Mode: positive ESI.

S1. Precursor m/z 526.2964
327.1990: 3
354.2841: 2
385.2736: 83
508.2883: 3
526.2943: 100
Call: C27H44NO7P, [M+H]+: LPE 22:6 or an isomer (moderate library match). The chain is known only by its carbons and double bonds. Eluted at 1.2 min.
Assigned peaks: 385.2736 C25H37O3+ (loss of C2H8NO4P) | 526.2943 C27H45NO7P+ precursor

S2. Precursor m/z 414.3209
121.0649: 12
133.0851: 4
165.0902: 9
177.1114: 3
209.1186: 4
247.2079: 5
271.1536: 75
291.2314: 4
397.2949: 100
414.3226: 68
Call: The ion is C23H44NO5+. Eluted at 1.6 min.
Assigned peaks: 121.0649 C8H9O+ | 165.0902 C10H13O2+ | 271.1536 C14H23O5+ (loss of C9H21N) | 397.2949 C23H41O5+ (loss of NH3) | 414.3226 C23H44NO5+ precursor

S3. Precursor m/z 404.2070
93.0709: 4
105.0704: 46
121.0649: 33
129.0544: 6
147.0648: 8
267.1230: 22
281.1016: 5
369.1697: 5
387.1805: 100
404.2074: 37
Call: Ion C22H30NO6+, likely [M+NH4]+ of C22H26O6; structure open. Eluted at 0.5 min.
Candidates for C22H26O6 [M+NH4]+, with the chance of each: Cc1ccc(C2OC3COC(c4ccc(C)cc4)OC3C(C(O)CO)O2)cc1, p=47% | Cc1cccc(C2OC3COC(c4cccc(C)c4)OC3C(C(O)CO)O2)c1, p=6% | Cc1ccccc1C1OC2COC(c3ccccc3C)OC2C(C(O)CO)O1, p=5% | Cc1ccc(C2OCC(C3OC(c4ccc(C)cc4)OC3C(O)CO)O2)cc1, p=4% | other, p=38%
Assigned peaks: 105.0704 C8H9+ | 121.0649 C8H9O+ | 129.0544 C6H9O3+ | 147.0648 C6H11O4+ | 267.1230 C14H19O5+ (loss of C8H11NO) | 281.1016 C14H17O6+ (loss of C8H13N) | 369.1697 C22H25O5+ (loss of H2O + NH3) | 387.1805 C22H27O6+ (loss of NH3) | 404.2074 C22H30NO6+ precursor

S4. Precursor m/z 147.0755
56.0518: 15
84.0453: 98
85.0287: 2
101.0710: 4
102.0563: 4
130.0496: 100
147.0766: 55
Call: [M+H]+ of C5H10N2O3: Glutamine, NC(=O)CCC(N)C(=O)O. Eluted at 0.4 min.
Candidates for C5H10N2O3 [M+H]+, with the chance of each: Glutamine, NC(=O)CCC(N)C(=O)O, p=91% | other, p=9%
Assigned peaks: 84.0453 C4H6NO+ (loss of CH5NO2) | 101.0710 C4H9N2O+ (loss of CH2O2) | 130.0496 C5H8NO3+ (loss of NH3) | 147.0766 C5H11N2O3+ precursor

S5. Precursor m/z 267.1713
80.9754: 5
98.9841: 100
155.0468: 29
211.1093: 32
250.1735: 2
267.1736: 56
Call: [M+H]+ of C12H27O4P: Tributyl phosphate, CCCCOP(=O)(OCCCC)OCCCC. Class: Organic phosphoric acids and derivatives. Eluted at 1.2 min.
Candidates for C12H27O4P [M+H]+, with the chance of each: Tributyl phosphate, CCCCOP(=O)(OCCCC)OCCCC, p=92% | other, p=8%
Assigned peaks: 98.9841 H4O4P+ (loss of C12H24) | 155.0468 C4H12O4P+ (loss of C8H16) | 211.1093 C8H20O4P+ (loss of C4H8) | 267.1736 C12H28O4P+ precursor

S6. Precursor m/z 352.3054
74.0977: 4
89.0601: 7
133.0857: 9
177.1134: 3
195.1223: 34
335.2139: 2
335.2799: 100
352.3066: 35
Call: Ion C18H42NO5+, likely [M+NH4]+ of C18H38O5; structure open. Class: Organooxygen compounds. Eluted at 1.2 min.
Candidates for C18H38O5 [M+NH4]+, with the chance of each: 2-[2-[2-(2-decoxyethoxy)ethoxy]ethoxy]ethanol, CCCCCCCCCCOCCOCCOCCOCCO, p=49% | 2-[2-[2-[2-(8-methylnonoxy)ethoxy]ethoxy]ethoxy]ethanol, CC(C)CCCCCCCOCCOCCOCCOCCO, p=4% | other, p=47%
Assigned peaks: 195.1223 C8H19O5+ (loss of C10H23N) | 335.2799 C18H39O5+ (loss of NH3) | 352.3066 C18H42NO5+ precursor

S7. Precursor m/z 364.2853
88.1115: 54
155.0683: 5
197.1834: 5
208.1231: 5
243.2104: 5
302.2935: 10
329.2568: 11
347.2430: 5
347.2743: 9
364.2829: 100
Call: The ion is C22H38NO3+. Eluted at 1.0 min.
Assigned peaks: 88.1115 C5H14N+ | 243.2104 C18H27+ (loss of C4H11NO3) | 364.2829 C22H38NO3+ precursor

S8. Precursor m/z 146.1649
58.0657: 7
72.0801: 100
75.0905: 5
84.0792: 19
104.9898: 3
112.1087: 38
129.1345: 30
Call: C7H19N3, seen as [M+H]+. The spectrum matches spermidine, NCCCCNCCCN (MSI level 2). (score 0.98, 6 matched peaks). Eluted at 0.2 min.
Assigned peaks: 58.0657 C3H8N+ (loss of C4H12N2) | 72.0801 C4H10N+ (loss of C3H10N2)

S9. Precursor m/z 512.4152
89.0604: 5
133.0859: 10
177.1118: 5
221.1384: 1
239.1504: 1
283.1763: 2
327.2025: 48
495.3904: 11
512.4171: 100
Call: Ion C26H58NO8+, likely [M+NH4]+ of C26H54O8; structure open. Class: Organooxygen compounds. Eluted at 1.6 min.
Candidates for C26H54O8 [M+NH4]+, with the chance of each: Dodecylheptaglycol, CCCCCCCCCCCCOCCOCCOCCOCCOCCOCCOCCO, p=18% | CCCCCCCCCCC(C)OCCOCCOCCOCCOCCOCCOCCO (in silico), p=7% | CCCCCCCC(CCCC)OCCOCCOCCOCCOCCOCCOCCO, p=6% | other, p=69%
Assigned peaks: 89.0604 C4H9O2+ | 133.0859 C6H13O3+ | 177.1118 C8H17O4+ | 327.2025 C14H31O8+ (loss of C12H27N) | 495.3904 C26H55O8+ (loss of NH3) | 512.4171 C26H58NO8+ precursor

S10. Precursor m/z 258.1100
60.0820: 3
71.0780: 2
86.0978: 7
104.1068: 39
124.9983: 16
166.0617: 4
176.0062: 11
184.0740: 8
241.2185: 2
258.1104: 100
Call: The ion is C8H21NO6P+. Eluted at 0.4 min.
Assigned peaks: 104.1068 C5H14NO+ (loss of C3H7O5P) | 166.0617 C5H13NO3P+ (loss of C3H8O3) | 184.0740 C5H15NO4P+ (loss of C3H6O2) | 258.1104 C8H21NO6P+ precursor

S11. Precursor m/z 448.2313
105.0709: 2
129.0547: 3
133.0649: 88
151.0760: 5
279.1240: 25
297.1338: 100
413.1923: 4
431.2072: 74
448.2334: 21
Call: Ion C24H34NO7+, likely [M+NH4]+ of C24H30O7; structure open. Eluted at 0.7 min.
Assigned peaks: 133.0649 C9H9O+ | 151.0760 C9H11O2+ | 279.1240 C15H19O5+ (loss of C9H15NO2) | 297.1338 C15H21O6+ (loss of C9H13NO) | 431.2072 C24H31O7+ (loss of NH3) | 448.2334 C24H34NO7+ precursor

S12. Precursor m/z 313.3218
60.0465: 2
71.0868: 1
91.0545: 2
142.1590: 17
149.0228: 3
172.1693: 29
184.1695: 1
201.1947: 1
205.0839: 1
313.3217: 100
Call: Ion C19H41N2O+, likely [M+H]+ of C19H40N2O; structure open. Class: Carboxylic acids and derivatives. Eluted at 1.2 min.
Candidates for C19H40N2O [M+H]+, with the chance of each: CCCCCCCCNCCC(=O)NCCCCCCCC (in silico), p=10% | other, p=90%
Assigned peaks: 91.0545 C7H7+ | 142.1590 C9H20N+ (loss of C10H21NO) | 172.1693 C10H22NO+ (loss of C9H19N) | 184.1695 C11H22NO+ (loss of C8H19N) | 313.3217 C19H41N2O+ precursor

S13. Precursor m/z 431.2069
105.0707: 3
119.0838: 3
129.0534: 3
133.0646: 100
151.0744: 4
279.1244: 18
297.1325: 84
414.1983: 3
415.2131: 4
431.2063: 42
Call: Ion C24H31O7+, likely [M+H]+ of C24H30O7; structure open. Eluted at 0.5 min.
Assigned peaks: 133.0646 C9H9O+ | 151.0744 C9H11O2+ | 297.1325 C15H21O6+ (loss of C9H10O) | 431.2063 C24H31O7+ precursor

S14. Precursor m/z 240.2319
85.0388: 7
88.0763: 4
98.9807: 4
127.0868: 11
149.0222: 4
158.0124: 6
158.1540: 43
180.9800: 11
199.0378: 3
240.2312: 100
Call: Ion C15H30NO+, likely [M+H]+ of C15H29NO; structure open. Eluted at 1.3 min.
Candidates for C15H29NO [M+H]+, with the chance of each: N-cyclohexylnonanamide, CCCCCCCCC(=O)NC1CCCCC1 (in silico), p=20% | other, p=80%
Assigned peaks: 88.0763 C4H10NO+ (loss of C11H20) | 158.1540 C9H20NO+ (loss of C6H10) | 240.2312 C15H30NO+ precursor

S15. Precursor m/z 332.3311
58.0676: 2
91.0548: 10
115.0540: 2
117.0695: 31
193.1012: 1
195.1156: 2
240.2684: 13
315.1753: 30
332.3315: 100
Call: Benzyl-dimethyl-tetradecylammonium, CCCCCCCCCCCCCC[N+](C)(C)Cc1ccccc1 or a close isomer (C23H42N, [M]+). Class: Benzene and substituted derivatives. Eluted at 1.5 min.
Candidates for C23H42N [M]+, with the chance of each: Benzyl-dimethyl-tetradecylammonium, CCCCCCCCCCCCCC[N+](C)(C)Cc1ccccc1, p=91% | other, p=9%
Assigned peaks: 91.0548 C7H7+ | 117.0695 C9H9+ | 240.2684 C16H34N+ (loss of C7H8) | 332.3315 C23H42N+ precursor

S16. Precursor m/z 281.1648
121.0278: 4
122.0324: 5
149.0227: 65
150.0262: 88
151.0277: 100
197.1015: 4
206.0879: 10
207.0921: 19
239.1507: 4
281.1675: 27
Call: No annotation. Eluted at 1.5 min.

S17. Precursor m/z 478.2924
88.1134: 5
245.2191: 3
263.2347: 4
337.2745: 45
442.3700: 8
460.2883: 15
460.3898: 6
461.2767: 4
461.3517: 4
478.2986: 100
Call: Fragments are those of a lysophosphatidylethanolamine. Mass fits LPE 18:2, C23H44NO7P, as [M+H]+. Eluted at 1.4 min.
Assigned peaks: 337.2745 C21H37O3+ (loss of C2H8NO4P)

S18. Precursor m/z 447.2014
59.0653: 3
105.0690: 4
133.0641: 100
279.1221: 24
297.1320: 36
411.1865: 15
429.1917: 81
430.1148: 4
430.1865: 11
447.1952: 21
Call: Ion C24H31O8+, likely [M+H]+ of C24H30O8; structure open. Eluted at 0.6 min.
Assigned peaks: 133.0641 C9H9O+ | 279.1221 C15H19O5+ (loss of C9H12O3) | 297.1320 C15H21O6+ (loss of C9H10O2) | 429.1917 C24H29O7+ (loss of H2O)

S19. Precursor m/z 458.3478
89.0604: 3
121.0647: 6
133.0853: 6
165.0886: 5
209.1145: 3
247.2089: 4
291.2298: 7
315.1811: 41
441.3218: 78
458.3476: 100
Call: Ion C25H48NO6+, likely [M+NH4]+ of C25H44O6; structure open. Eluted at 1.5 min.
Candidates for C25H44O6 [M+NH4]+, with the chance of each: CCCCCCC(C)(C)c1ccc(OCCOCCOCCOCCOCCO)cc1, p=50% | CCCCCCCCCc1ccc(OCCOCCOCCOCCOCCO)cc1, p=6% | CCC(C)CCC(CC)c1ccc(OCCOCCOCCOCCOCCO)cc1, p=4% | CCCCCC(C)(CC)c1ccc(OCCOCCOCCOCCOCCO)cc1, p=4% | other, p=36%
Assigned peaks: 121.0647 C8H9O+ | 315.1811 C16H27O6+ (loss of C9H21N) | 441.3218 C25H45O6+ (loss of NH3) | 458.3476 C25H48NO6+ precursor

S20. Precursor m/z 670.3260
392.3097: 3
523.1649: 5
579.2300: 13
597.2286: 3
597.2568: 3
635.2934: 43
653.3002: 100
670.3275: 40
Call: The ion is best explained as C35H41FN9O4+. Eluted at 1.5 min.
Assigned peaks: 653.3002 C35H38FN8O4+ (loss of NH3) | 670.3275 C35H41FN9O4+ precursor

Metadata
Species: Homo sapiens
Material: cells
Time: 24 hours
Genotype: empty vector
Method: positive mode QTOF
Treatment: BSA-oleic acid
Dose: 200 uM
Strain: HuH-7_Lok
Medium: delipidated serum DMEM
Project: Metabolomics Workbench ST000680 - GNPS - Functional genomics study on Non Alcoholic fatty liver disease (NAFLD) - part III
